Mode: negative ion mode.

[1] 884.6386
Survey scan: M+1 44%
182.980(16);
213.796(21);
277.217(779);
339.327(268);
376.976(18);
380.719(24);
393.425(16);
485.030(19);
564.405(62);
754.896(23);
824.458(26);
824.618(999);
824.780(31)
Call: Lipid: PC 18:3_22:0 (C48H90NO8P, [M+HCOO]-). Double-bond positions are not determined. Elutes at 19.5 min. CE 21.5.
Peaks: 824.618 C47H87NO8P-; 339.327 C22H43O2-; 277.217 C18H29O2-

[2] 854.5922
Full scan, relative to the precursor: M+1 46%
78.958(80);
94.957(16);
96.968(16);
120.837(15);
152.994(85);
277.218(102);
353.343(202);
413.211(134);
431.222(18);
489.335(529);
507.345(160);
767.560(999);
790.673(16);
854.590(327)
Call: Lipid: PS 18:3_23:0 (C47H86NO10P, [M-H]-). Elutes at 19.6 min. CE 21.5.
Peaks: 854.590 C47H85NO10P- (precursor); 767.560 C44H80O8P-; 507.345 C26H52O7P-; 489.335 C26H50O6P-; 413.211 C28H29O3-; 353.343 C23H45O2-; 277.218 C18H29O2-

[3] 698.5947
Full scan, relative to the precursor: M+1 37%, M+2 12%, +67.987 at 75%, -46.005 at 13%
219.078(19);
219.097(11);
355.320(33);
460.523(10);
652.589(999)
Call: Ion formula C41H80NO7-; adduct and structure open. Confidence 0.99. Elutes at 19.7 min. CE 21.5.
Peaks: 652.589 C40H78NO5-

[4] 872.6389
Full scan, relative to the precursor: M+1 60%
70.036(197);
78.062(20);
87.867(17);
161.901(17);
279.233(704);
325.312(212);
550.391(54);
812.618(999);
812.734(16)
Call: Level 3: PC 18:2_21:0 | C47H90NO8P | [M+HCOO]-. Elutes at 19.7 min. CE 21.5.
Peaks: 812.618 C46H87NO8P-; 325.312 C21H41O2-; 279.233 C18H31O2-

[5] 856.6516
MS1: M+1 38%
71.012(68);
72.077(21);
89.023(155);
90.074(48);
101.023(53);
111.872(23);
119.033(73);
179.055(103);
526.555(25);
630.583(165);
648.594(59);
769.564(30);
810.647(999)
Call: Ion formula C48H90NO11-; adduct and structure open. Likely class: Sphingolipids. Confidence 0.99. Elutes at 19.8 min. CE 21.5.
Peaks: 810.647 C47H88NO9-; 648.594 C41H78NO4-; 630.583 C41H76NO3-

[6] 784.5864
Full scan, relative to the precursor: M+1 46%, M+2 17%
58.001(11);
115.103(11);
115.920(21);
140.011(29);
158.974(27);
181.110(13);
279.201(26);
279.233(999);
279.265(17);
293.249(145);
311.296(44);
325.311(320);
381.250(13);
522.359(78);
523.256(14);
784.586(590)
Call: Fragments are those of a phosphatidylethanolamine. Mass fits PE 18:2_21:0, C44H84NO8P, as [M-H]-. Elutes at 20.0 min. CE 21.5.
Peaks: 784.586 C44H83NO8P- (precursor); 325.311 C21H41O2-; 311.296 C20H39O2-; 293.249 C19H33O2-; 279.233 C18H31O2-

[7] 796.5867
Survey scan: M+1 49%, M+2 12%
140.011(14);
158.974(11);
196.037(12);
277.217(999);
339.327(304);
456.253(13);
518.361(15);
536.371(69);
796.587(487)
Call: [M-H]- of PE 18:3_22:0, C45H84NO8P (rule-based lipid annotation). Elutes at 20.2 min. CE 21.5.
Peaks: 796.587 C45H83NO8P- (precursor); 536.371 C27H55NO7P-; 339.327 C22H43O2-; 277.217 C18H29O2-

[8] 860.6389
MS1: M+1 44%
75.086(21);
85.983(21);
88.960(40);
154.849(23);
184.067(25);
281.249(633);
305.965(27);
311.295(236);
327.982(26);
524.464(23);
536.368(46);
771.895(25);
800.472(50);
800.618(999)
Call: PC 18:1_20:0, C46H90NO8P, [M+HCOO]-; phosphatidylcholine by its class-specific fragments. Elutes at 20.3 min. CE 21.5.
Peaks: 800.618 C45H87NO8P-; 311.295 C20H39O2-; 281.249 C18H33O2-

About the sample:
Species: Solanum lycopersicum
Instrument: Thermo Q Exactive Plus Orbitrap
Treatment: hypoxia (48 h waterlogging)
Strain: Moneymaker
Method: C30 reversed phase, negative mode
Extract: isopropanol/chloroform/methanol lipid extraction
Material: roots
Sample: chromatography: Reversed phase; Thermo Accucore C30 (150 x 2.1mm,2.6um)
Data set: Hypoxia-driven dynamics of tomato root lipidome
